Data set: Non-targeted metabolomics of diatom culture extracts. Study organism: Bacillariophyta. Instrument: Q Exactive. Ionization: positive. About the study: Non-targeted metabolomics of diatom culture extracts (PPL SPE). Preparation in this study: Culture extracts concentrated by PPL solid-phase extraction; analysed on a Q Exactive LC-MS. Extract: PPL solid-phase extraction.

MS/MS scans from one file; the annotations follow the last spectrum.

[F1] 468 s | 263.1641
strong (>30%): 263.164 [C16H23O3+ precursor] 119.086 [C9H11+] 133.101 161.096 [C11H13O+] 245.153 [C16H21O2+ (H2O lost)] 137.096 [C9H13O+] 185.132 [C14H17+ (C2H6O3 lost)] 203.143 [C14H19O+ (C2H4O2 lost)] 227.143 [C16H19O+ (2 H2O lost)]
medium (5-30%): 149.096 217.158 [C15H21O+ (CH2O2 lost)] 83.050 [C5H7O+] 189.091 [C12H13O2+ (C4H10O lost)] 199.148 [C15H19+ (CH2O2 + H2O lost)]
[F2] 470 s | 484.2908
strong (>30%): 125.060 [C7H9O2+] 167.070 [C9H11O3+] 165.127 [C11H17O+]
medium (5-30%): 185.081 [C9H13O4+] 95.050 [C6H7O+] 109.029 [C6H5O2+] 109.065 [C7H9O+] 231.174 [C16H23O+] 107.086 [C8H11+] 265.180 [C16H25O3+] 83.086 [C6H11+] 135.080 99.044 [C5H7O2+] 147.117 [C11H15+]
[F3] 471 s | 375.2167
strong (>30%): 107.086 [C8H11+] 375.216 [C22H31O5+ precursor] 149.096 261.148 [C16H21O3+] 83.050 [C5H7O+] 161.096 [C11H13O+] 165.091 [C10H13O2+] 159.080 [C11H11O+] 99.044 [C5H7O2+] 191.107 [C12H15O2+] 163.112 [C11H15O+] 177.091 [C11H13O2+] 135.080 119.086 [C9H11+]
[F4] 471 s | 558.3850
strong (>30%): 131.070 [C6H11O3+] 117.055 [C5H9O3+]
medium (5-30%): 103.076 [C5H11O2+] 101.060 [C5H9O2+] 117.091 [C6H13O2+] 161.117 [C8H17O3+] 175.097 [C8H15O4+]
weak (<5%): 189.112 147.102 233.138 219.159 115.076 175.133
[F5] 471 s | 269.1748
strong (>30%): 181.122 [C11H17O2+ (C4H8O2 lost)] 209.117 [C12H17O3+ (C3H8O lost)]
medium (5-30%): 139.112 [C9H15O+] 115.076 [C6H11O2+] 195.138 [C12H19O2+ (C3H6O2 lost)] 121.101 127.075 [C7H11O2+] 149.096 123.081 107.086 [C8H11+] 133.101 177.091 177.127 [C12H17O+ (C3H8O3 lost)] 143.070 [C7H11O3+]
[F6] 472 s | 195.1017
strong (>30%): 135.080 163.075 [C10H11O2+ (CH4O lost)] 195.102 [C11H15O3+ precursor] 107.086 [C8H11+ (C3H4O3 lost)]
medium (5-30%): 121.065 [C8H9O+ (C3H6O2 lost)] 91.055 [C7H7+] 117.070 [C9H9+ (C2H6O3 lost)] 79.055 [C6H7+] 95.049 [C6H7O+] 105.070 [C8H9+ (C3H6O3 lost)] 149.096 93.070 [C7H9+]
weak (<5%): 109.065 [C7H9O+ (C4H6O2 lost)] 121.101
[F7] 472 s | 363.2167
strong (>30%): 263.164 [C16H23O3+]
medium (5-30%): 167.107 [C10H15O2+] 121.101 95.050 [C6H7O+] 149.096 345.208 233.153 [C15H21O2+] 173.132 [C13H17+] 145.101 119.086 [C9H11+] 83.050 [C5H7O+] 107.086 [C8H11+] 161.096 [C11H13O+] 165.091 [C10H13O2+]
[F8] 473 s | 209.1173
strong (>30%): 149.096 107.086 [C8H11+] 177.091 [C11H13O2+ (CH4O lost)]
medium (5-30%): 135.080 131.085 [C10H11+ (C2H6O3 lost)] 209.116 [C12H17O3+ precursor] 121.101 93.070 [C7H9+] 95.050 [C6H7O+]
weak (<5%): 105.070 [C8H9+] 91.055 85.065 159.080 109.065
[F9] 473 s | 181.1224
strong (>30%): 181.122 [C11H17O2+ precursor]
medium (5-30%): 135.117 [C10H15+ (CH2O2 lost)] 163.112 [C11H15O+ (H2O lost)] 107.086 [C8H11+ (C3H6O2 lost)] 121.101 95.086 [C7H11+ (C4H6O2 lost)]
weak (<5%): 145.101 93.070 [C7H9+ (C4H8O2 lost)] 139.075 [C8H11O2+ (C3H6 lost)] 125.060 [C7H9O2+ (C4H8 lost)] 123.080 81.070 [C6H9+] 121.065 [C8H9O+ (C3H8O lost)] 149.096
[F10] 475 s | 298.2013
strong (>30%): 263.164 [C16H23O3+ (H2O + NH3 lost)]
medium (5-30%): 120.044 245.153 [C16H21O2+ (2 H2O + NH3 lost)] 161.096 [C11H13O+] 179.106 [C11H15O2+] 119.086 [C9H11+] 281.174 [C16H25O4+ (NH3 lost)] 133.101 203.143 [C14H19O+ (C2H9NO3 lost)] 217.158 [C15H21O+ (CH7NO3 lost)] 227.143 [C16H19O+ (H9NO3 lost)] 137.096 [C9H13O+] 83.050 [C5H7O+] 185.132 [C14H17+]
[F11] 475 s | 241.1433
strong (>30%): 209.117 [C12H17O3+ (CH4O lost)] 191.106 [C12H15O2+ (CH6O2 lost)]
medium (5-30%): 167.106 [C10H15O2+ (C3H6O2 lost)] 177.091 [C11H13O2+ (C2H8O2 lost)] 131.085 [C10H11+] 123.080 159.080 [C11H11O+ (C2H10O3 lost)] 149.096 241.142 [C13H21O4+ precursor] 163.111 [C11H15O+ (C2H6O3 lost)] 107.086 [C8H11+]
weak (<5%): 151.075 121.101 133.101
[F12] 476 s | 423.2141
strong (>30%): 423.214 [C24H32NaO5+ precursor]
medium (5-30%): 324.170 [C19H25NaO3+•] 176.081
weak (<5%): 95.050 [C6H7O+] 325.178 [C19H26NaO3+ (C5H6O2 lost)] 83.050 [C5H7O+] 135.081 309.146 [C18H22NaO3+] 201.127 [C14H17O+] 95.086 [C7H11+] 323.163 [C19H24NaO3+] 119.086 [C9H11+] 229.122 [C15H17O2+] 123.081
[F13] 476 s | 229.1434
strong (>30%): 211.133 [C12H19O3+ (H2O lost)] 151.112 [C10H15O+ (C2H6O3 lost)]
medium (5-30%): 133.101 123.117 [C9H15+] 161.096 [C11H13O+ (CH8O3 lost)] 169.122 [C10H17O2+ (C2H4O2 lost)] 109.101 [C8H13+] 229.142 [C12H21O4+ precursor] 107.086 [C8H11+] 193.122 [C12H17O2+ (2 H2O lost)] 97.065 [C6H9O+] 157.086 [C8H13O3+ (C4H8O lost)] 179.106 [C11H15O2+ (CH6O2 lost)] 155.070 [C8H11O3+ (C4H10O lost)]
[F14] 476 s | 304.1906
strong (>30%): 150.091 [C9H12NO+] 153.091 [C9H13O2+] 111.081 [C7H11O+] 304.193 [C18H26NO3+ precursor] 108.081 [C7H10N+] 135.104 [C9H13N+•]
medium (5-30%): 133.089 134.096 [C9H12N+] 132.081 [C9H10N+] 286.185 93.070 [C7H9+] 120.081 [C8H10N+] 152.107 [C9H14NO+] 107.086 [C8H11+]
[F15] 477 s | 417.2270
strong (>30%): 95.050 [C6H7O+] 133.101 119.086 [C9H11+] 167.107 [C10H15O2+] 121.065 [C8H9O+] 153.091 [C9H13O2+] 149.096 83.050 [C5H7O+] 121.101 107.086 [C8H11+] 93.070 [C7H9+] 131.086 [C10H11+] 135.080 159.117 [C12H15+]
[F16] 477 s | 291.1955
strong (>30%): 291.195 [C18H27O3+ precursor]
medium (5-30%): 231.174 [C16H23O+ (C2H4O2 lost)] 273.184 [C18H25O2+ (H2O lost)] 147.117 [C11H15+] 213.164 [C16H21+ (C2H6O3 lost)] 107.086 [C8H11+] 179.107 [C11H15O2+] 123.044 [C7H7O2+] 145.101 215.143 [C15H19O+ (C3H8O2 lost)] 171.117 [C13H15+] 121.101 189.127 [C13H17O+] 159.117 [C12H15+]
[F17] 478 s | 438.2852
strong (>30%): 357.206 [C22H29O4+ (C2H11NO2 lost)] 325.180 [C21H25O3+] 339.195 [C22H27O3+ (C2H13NO3 lost)] 253.159 199.112 [C14H15O+] 307.169 [C21H23O2+] 285.185 223.112 [C16H15O+] 265.158 181.101 [C14H13+] 95.050 [C6H7O+] 283.169 83.050 [C5H7O+] 297.184
[F18] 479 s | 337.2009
strong (>30%): 235.133 [C14H19O3+] 337.201 [C19H29O5+ precursor] 151.075 [C9H11O2+]
medium (5-30%): 97.029 [C5H5O2+] 207.138 [C13H19O2+] 125.096 [C8H13O+] 189.127 [C13H17O+] 181.122 [C11H17O2+] 123.081 149.096 107.086 [C8H11+] 97.102 [C7H13+] 319.190 [C19H27O4+ (H2O lost)] 217.122 [C14H17O2+]
[F19] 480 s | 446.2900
strong (>30%): 446.290 [C26H40NO5+ precursor]
medium (5-30%): 370.274 [C24H36NO2+ (C2H4O3 lost)] 162.128 [C11H16N+] 163.135 [C11H17N+•] 428.280 [C26H38NO4+ (H2O lost)] 164.143 [C11H18N+] 121.089 120.081 [C8H10N+] 112.112 [C7H14N+] 386.269 [C24H36NO3+ (C2H4O2 lost)]
weak (<5%): 128.107 [C7H14NO+] 150.128 [C10H16N+] 138.128 [C9H16N+] 368.258 [C24H34NO2+ (C2H6O3 lost)]
[F20] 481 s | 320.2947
strong (>30%): 320.295 [C21H38NO+ precursor] 91.055 [C7H7+]
medium (5-30%): 228.232 [C14H30NO+ (C7H8 lost)]
weak (<5%): 212.237 [C14H30N+] 302.182 210.222 [C14H28N+] 287.164 153.091 121.101 274.188 257.154 95.086 154.094 302.283

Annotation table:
F1 (263.1641): Ion formula C16H23O3+; adduct and structure open.
F2 (484.2908): Ion C25H42NO8+, likely [M+NH4]+ of C25H38O8; structure open.
F3 (375.2167): Ion formula C22H31O5+; adduct and structure open.
F4 (558.3850): Ion C26H56NO11+, likely [M+NH4]+ of C26H52O11; structure open.
F5 (269.1748): Ion formula C15H25O4+; adduct and structure open.
F6 (195.1017): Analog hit: Vanylglycol | COc1cc(C(O)CO)ccc1O | [M+H-H2O]+ | delta +28.0313 | +C2H4. That gives C11H15O3+. The formula is firmer than the structure.
F7 (363.2167): Ion C21H31O5+, likely [M+H]+ of C21H30O5; structure open.
F8 (209.1173): Ion formula C12H17O3+; adduct and structure open. Possibly an in-source product of F5.
F9 (181.1224): Dihydroactinidiolide, C11H16O2, [M+H]+, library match (level 2). SMILES CC1(C)CCCC2(C)OC(=O)C=C12. Class: Organoheterocyclic compounds / Benzofurans. Co-elutes with F5, which gives this ion as a fragment: possibly formed in the source.
F10 (298.2013): Ion formula C16H28NO4+; adduct and structure open.
F11 (241.1433): Ion C13H21O4+, likely [M+H]+ of C13H20O4; structure open.
F12 (423.2141): Ion C24H32NaO5+, likely [M+Na]+ of C24H32O5; structure open.
F13 (229.1434): Ion C12H21O4+, likely [M+H]+ of C12H20O4; structure open.
F14 (304.1906): Ion formula C18H26NO3+; adduct and structure open.
F15 (417.2270): Ion C24H33O6+, likely [M+H]+ of C24H32O6; structure open.
F16 (291.1955): Ion formula C18H27O3+; adduct and structure open.
F17 (438.2852): Ion formula C24H40NO6+; adduct and structure open.
F18 (337.2009): Ion formula C19H29O5+; adduct and structure open.
F19 (446.2900): Ion formula C26H40NO5+; adduct and structure open.
F20 (320.2947): Ion formula C21H38NO+; adduct and structure open. Class: Benzene and substituted derivatives.
Chance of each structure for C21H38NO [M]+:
- benzyl-(2-hydroxydodecyl)-dimethylazanium, CCCCCCCCCCC(O)C[N+](C)(C)Cc1ccccc1: 0.18
- benzyl-(12-hydroxydodecyl)-dimethylazanium, C[N+](C)(CCCCCCCCCCCCO)Cc1ccccc1: 0.12
- benzyl-(11-hydroxydodecyl)-dimethylazanium, CC(O)CCCCCCCCCC[N+](C)(C)Cc1ccccc1: 0.05
- other: 0.65
